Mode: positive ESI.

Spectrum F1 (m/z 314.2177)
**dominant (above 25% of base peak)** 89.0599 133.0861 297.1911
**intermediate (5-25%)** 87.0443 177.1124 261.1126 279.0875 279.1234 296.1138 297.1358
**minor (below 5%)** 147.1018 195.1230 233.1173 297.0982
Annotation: Peaks explained: 297.1911 C13H29O7+, 133.0861 C6H13O3+, 89.0599 C4H9O2+, 87.0443 C4H7O2+. Likely formula C13H28O7 ([M+NH4]+, ion C13H32NO7+). Observed at 3.5 min.

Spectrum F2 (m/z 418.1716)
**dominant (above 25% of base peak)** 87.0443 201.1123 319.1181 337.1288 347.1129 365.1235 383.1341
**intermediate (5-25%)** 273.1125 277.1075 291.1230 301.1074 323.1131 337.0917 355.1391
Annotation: Fragments: 383.1341 C18H23O9+, 365.1235 C18H21O8+, 337.1288 C17H21O7+, 87.0443 C4H7O2+. Likely formula C18H24O10 ([M+NH4]+, ion C18H28NO10+). Observed at 3.7 min.

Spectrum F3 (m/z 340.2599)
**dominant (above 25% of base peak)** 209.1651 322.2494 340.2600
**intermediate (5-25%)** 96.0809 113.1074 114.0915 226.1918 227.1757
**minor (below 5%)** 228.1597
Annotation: Assigned ions: 322.2494 C18H32N3O2+, 227.1757 C12H23N2O2+, 209.1651 C12H21N2O+, 114.0915 C6H12NO+, 113.1074 C6H13N2+, 96.0809 C6H10N+. The ion is C18H34N3O3+. Observed at 3.7 min.

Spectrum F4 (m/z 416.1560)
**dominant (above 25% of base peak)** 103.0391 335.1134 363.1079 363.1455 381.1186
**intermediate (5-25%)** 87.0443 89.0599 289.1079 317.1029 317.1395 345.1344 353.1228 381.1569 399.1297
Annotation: Peaks explained: 381.1186 C18H21O9+, 335.1134 C17H19O7+, 103.0391 C4H7O3+. Likely formula C18H22O10 ([M+NH4]+, ion C18H26NO10+). Observed at 3.7 min.

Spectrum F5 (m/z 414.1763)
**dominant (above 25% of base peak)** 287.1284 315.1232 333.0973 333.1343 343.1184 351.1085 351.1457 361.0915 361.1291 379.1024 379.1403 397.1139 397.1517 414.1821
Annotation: Main product ions: 379.1403 C19H23O8+, 361.1291 C19H21O7+. Likely formula C19H24O9 ([M+NH4]+, ion C19H28NO9+). Observed at 3.4 min.

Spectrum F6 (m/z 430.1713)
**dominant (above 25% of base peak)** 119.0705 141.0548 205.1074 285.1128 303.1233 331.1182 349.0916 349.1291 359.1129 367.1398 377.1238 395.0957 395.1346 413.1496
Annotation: Assigned ions: 395.1346 C19H23O9+, 377.1238 C19H21O8+, 349.1291 C18H21O7+, 331.1182 C18H19O6+. Likely formula C19H24O10 ([M+NH4]+, ion C19H28NO10+). Observed at 3.5 min.

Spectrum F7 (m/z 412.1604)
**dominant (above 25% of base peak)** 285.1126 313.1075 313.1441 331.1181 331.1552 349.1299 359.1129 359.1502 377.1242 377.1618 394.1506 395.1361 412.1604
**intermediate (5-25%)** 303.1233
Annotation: Assigned ions: 377.1242 C19H21O8+, 331.1181 C18H19O6+. The ion is C19H26NO9+. Observed at 3.8 min.

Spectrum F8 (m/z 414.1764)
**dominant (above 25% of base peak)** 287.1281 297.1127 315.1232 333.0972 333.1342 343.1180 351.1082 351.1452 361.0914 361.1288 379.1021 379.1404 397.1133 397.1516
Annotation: Assigned ions: 379.1404 C19H23O8+, 361.1288 C19H21O7+, 333.1342 C18H21O6+. Likely formula C19H24O9 ([M+NH4]+, ion C19H28NO9+). Observed at 3.5 min.

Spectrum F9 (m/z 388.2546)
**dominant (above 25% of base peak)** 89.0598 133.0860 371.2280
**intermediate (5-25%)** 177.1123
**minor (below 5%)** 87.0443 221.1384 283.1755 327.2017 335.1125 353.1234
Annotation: Fragment formulas: 371.2280 C16H35O9+, 177.1123 C8H17O4+, 133.0860 C6H13O3+, 89.0598 C4H9O2+. Octaethylene glycol, OCCOCCOCCOCCOCCOCCOCCOCCO; C16H34O9, [M+NH4]+. No standard was run. Class: Organooxygen compounds. Observed at 3.5 min.
Ranked candidates for C16H34O9 [M+NH4]+: Octaethylene glycol, OCCOCCOCCOCCOCCOCCOCCOCCO (91%); none of these (9%)

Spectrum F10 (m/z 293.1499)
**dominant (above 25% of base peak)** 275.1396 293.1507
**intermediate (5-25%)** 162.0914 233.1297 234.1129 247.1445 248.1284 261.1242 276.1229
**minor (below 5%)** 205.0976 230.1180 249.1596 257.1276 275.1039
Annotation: Fragments: 275.1396 C15H19N2O3+, 248.1284 C14H18NO3+, 247.1445 C14H19N2O2+, 233.1297 C13H17N2O2+. The ion is C15H21N2O4+. Observed at 3.5 min.

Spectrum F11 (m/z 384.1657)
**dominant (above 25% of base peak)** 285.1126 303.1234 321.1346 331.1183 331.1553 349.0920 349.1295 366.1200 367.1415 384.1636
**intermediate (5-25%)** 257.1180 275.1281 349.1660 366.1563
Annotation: Assigned ions: 349.1295 C18H21O7+, 331.1183 C18H19O6+, 303.1234 C17H19O5+. The ion is C18H26NO8+. Observed at 3.7 min.

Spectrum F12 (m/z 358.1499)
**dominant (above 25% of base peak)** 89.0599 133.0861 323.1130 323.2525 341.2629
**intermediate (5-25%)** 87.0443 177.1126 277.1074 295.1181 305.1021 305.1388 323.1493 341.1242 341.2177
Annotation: Likely formula C16H20O8 ([M+NH4]+, ion C16H24NO8+). Observed at 3.8 min.

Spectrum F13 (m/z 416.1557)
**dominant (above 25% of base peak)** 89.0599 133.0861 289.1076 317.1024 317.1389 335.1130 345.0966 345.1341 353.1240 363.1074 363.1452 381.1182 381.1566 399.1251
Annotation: Fragments: 381.1182 C18H21O9+, 363.1074 C18H19O8+, 353.1240 C17H21O8+, 335.1130 C17H19O7+, 317.1024 C17H17O6+, 89.0599 C4H9O2+. Likely formula C18H22O10 ([M+NH4]+, ion C18H26NO10+). Observed at 3.5 min.

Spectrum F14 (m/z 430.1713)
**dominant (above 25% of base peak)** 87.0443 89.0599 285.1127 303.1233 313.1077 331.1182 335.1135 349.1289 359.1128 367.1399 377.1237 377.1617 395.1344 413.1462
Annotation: Fragments: 395.1344 C19H23O9+, 377.1237 C19H21O8+, 359.1128 C19H19O7+, 349.1289 C18H21O7+, 331.1182 C18H19O6+, 87.0443 C4H7O2+. Likely formula C19H24O10 ([M+NH4]+, ion C19H28NO10+). Observed at 3.7 min.

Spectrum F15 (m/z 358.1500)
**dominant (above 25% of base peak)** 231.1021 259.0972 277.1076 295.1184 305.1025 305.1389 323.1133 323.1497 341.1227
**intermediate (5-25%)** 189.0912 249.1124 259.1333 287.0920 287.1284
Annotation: The ion is C16H24NO8+. Observed at 3.5 min.

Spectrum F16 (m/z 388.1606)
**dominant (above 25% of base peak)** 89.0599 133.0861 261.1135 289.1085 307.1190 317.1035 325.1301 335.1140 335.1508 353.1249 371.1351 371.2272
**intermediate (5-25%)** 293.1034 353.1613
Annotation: Main product ions: 133.0861 C6H13O3+, 89.0599 C4H9O2+. Likely formula C17H22O9 ([M+NH4]+, ion C17H26NO9+). Observed at 3.8 min.

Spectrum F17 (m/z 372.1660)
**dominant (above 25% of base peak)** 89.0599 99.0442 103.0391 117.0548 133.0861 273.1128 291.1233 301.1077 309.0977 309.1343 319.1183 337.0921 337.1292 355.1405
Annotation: Main product ions: 337.1292 C17H21O7+, 319.1183 C17H19O6+, 291.1233 C16H19O5+, 103.0391 C4H7O3+, 99.0442 C5H7O2+, 89.0599 C4H9O2+. The ion is C17H26NO8+. Observed at 3.6 min.

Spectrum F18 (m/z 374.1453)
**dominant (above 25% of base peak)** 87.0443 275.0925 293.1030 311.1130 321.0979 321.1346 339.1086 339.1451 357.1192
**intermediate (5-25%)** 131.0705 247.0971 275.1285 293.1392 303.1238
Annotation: Likely formula C16H20O9 ([M+NH4]+, ion C16H24NO9+). Observed at 3.4 min.

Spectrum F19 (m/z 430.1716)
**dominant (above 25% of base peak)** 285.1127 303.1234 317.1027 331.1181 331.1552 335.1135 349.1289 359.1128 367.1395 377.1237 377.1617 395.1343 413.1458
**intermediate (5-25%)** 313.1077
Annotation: Fragment formulas: 395.1343 C19H23O9+, 377.1237 C19H21O8+. Likely formula C19H24O10 ([M+NH4]+, ion C19H28NO10+). Observed at 3.8 min.

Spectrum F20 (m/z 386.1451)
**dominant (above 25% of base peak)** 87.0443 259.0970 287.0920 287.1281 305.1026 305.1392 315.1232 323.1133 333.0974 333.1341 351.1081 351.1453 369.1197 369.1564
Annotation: Main product ions: 369.1197 C17H21O9+, 351.1081 C17H19O8+, 333.0974 C17H17O7+, 323.1133 C16H19O7+, 305.1026 C16H17O6+, 87.0443 C4H7O2+. Likely formula C17H20O9 ([M+NH4]+, ion C17H24NO9+). Observed at 3.5 min.

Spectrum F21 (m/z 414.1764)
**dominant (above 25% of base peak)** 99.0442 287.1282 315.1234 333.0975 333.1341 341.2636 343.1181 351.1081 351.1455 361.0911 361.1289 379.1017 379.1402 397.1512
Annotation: Assigned ions: 379.1402 C19H23O8+, 361.1289 C19H21O7+. Likely formula C19H24O9 ([M+NH4]+, ion C19H28NO9+). Observed at 3.7 min.

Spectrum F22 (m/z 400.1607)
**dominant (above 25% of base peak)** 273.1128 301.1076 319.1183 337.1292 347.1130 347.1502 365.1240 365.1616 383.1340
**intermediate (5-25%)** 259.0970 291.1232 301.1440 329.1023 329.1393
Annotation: Fragment formulas: 383.1340 C18H23O9+, 365.1240 C18H21O8+, 347.1130 C18H19O7+, 319.1183 C17H19O6+. The ion is C18H26NO9+. Observed at 3.6 min.

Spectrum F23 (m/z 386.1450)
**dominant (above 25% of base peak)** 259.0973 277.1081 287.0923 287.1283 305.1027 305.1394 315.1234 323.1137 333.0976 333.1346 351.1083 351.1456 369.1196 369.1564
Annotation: Likely formula C17H20O9 ([M+NH4]+, ion C17H24NO9+). Observed at 3.6 min.

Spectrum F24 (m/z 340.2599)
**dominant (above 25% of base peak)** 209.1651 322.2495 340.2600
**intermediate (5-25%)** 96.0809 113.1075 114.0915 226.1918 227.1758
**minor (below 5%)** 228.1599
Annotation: Main product ions: 322.2495 C18H32N3O2+, 227.1758 C12H23N2O2+, 209.1651 C12H21N2O+, 114.0915 C6H12NO+. The ion is C18H34N3O3+. Observed at 3.8 min.

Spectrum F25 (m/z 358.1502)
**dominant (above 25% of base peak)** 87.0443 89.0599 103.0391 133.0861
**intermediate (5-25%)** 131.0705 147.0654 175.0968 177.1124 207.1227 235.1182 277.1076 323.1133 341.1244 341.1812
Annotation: Fragment formulas: 103.0391 C4H7O3+, 89.0599 C4H9O2+. The ion is C16H24NO8+. Observed at 3.4 min.

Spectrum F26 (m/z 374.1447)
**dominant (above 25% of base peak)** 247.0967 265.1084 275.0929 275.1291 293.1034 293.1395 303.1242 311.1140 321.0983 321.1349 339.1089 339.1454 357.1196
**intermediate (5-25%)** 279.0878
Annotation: Peaks explained: 357.1196 C16H21O9+, 339.1089 C16H19O8+, 321.0983 C16H17O7+, 311.1140 C15H19O7+, 265.1084 C14H17O5+, 247.0967 C14H15O4+. Likely formula C16H20O9 ([M+NH4]+, ion C16H24NO9+). Observed at 3.7 min.

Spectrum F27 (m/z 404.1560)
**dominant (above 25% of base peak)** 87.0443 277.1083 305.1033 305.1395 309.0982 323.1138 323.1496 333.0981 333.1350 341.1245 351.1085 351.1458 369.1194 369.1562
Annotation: Peaks explained: 369.1194 C17H21O9+, 351.1085 C17H19O8+, 323.1138 C16H19O7+, 305.1033 C16H17O6+. Likely formula C17H22O10 ([M+NH4]+, ion C17H26NO10+). Observed at 3.8 min.

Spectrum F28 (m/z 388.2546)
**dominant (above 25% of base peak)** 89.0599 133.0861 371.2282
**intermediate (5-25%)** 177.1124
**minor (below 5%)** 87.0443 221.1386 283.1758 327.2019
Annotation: Assigned ions: 371.2282 C16H35O9+, 177.1124 C8H17O4+, 133.0861 C6H13O3+, 89.0599 C4H9O2+. Octaethylene glycol, OCCOCCOCCOCCOCCOCCOCCOCCO; C16H34O9, [M+NH4]+. No standard was run. Class: Organooxygen compounds. Observed at 3.6 min.
Ranked candidates for C16H34O9 [M+NH4]+: Octaethylene glycol, OCCOCCOCCOCCOCCOCCOCCOCCO (91%); none of these (9%)

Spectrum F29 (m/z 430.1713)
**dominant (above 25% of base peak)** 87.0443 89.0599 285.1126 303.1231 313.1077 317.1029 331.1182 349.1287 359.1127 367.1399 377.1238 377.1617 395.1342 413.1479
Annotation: Assigned ions: 395.1342 C19H23O9+, 377.1238 C19H21O8+, 349.1287 C18H21O7+. Likely formula C19H24O10 ([M+NH4]+, ion C19H28NO10+). Observed at 3.6 min.

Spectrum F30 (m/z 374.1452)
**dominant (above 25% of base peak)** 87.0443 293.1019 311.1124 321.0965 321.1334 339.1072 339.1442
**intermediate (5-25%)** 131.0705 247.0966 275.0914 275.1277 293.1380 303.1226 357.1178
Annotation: Peaks explained: 339.1072 C16H19O8+, 321.0965 C16H17O7+, 293.1019 C15H17O6+, 87.0443 C4H7O2+. Likely formula C16H20O9 ([M+NH4]+, ion C16H24NO9+). Observed at 3.5 min.

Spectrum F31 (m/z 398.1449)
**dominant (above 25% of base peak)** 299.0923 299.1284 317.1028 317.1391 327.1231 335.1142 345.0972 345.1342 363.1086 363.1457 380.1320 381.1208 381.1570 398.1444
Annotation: Assigned ions: 363.1086 C18H19O8+, 317.1028 C17H17O6+. The ion is C18H24NO9+. Observed at 3.5 min.

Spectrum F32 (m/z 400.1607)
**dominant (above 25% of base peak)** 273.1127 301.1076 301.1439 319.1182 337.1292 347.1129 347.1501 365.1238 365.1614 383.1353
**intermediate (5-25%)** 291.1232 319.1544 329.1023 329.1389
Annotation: Main product ions: 365.1238 C18H21O8+, 347.1129 C18H19O7+. The ion is C18H26NO9+. Observed at 3.8 min.

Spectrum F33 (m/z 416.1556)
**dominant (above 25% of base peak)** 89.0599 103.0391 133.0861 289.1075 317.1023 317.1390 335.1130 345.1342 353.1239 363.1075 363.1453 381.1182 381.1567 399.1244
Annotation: Peaks explained: 381.1182 C18H21O9+, 363.1075 C18H19O8+, 335.1130 C17H19O7+, 133.0861 C6H13O3+, 103.0391 C4H7O3+, 89.0599 C4H9O2+. Likely formula C18H22O10 ([M+NH4]+, ion C18H26NO10+). Observed at 3.6 min.

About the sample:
Source given for the study: environmental samples
MS platform: Q Exactive
Preparation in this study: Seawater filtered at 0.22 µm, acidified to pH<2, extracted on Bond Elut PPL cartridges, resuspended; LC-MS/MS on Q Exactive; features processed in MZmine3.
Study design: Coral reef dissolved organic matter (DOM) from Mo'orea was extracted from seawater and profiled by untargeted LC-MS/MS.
Setting: coral reef, Mo'orea
Method: Q Exactive LC-MS/MS, PPL extract
Material: seawater DOM (PPL extract)
Data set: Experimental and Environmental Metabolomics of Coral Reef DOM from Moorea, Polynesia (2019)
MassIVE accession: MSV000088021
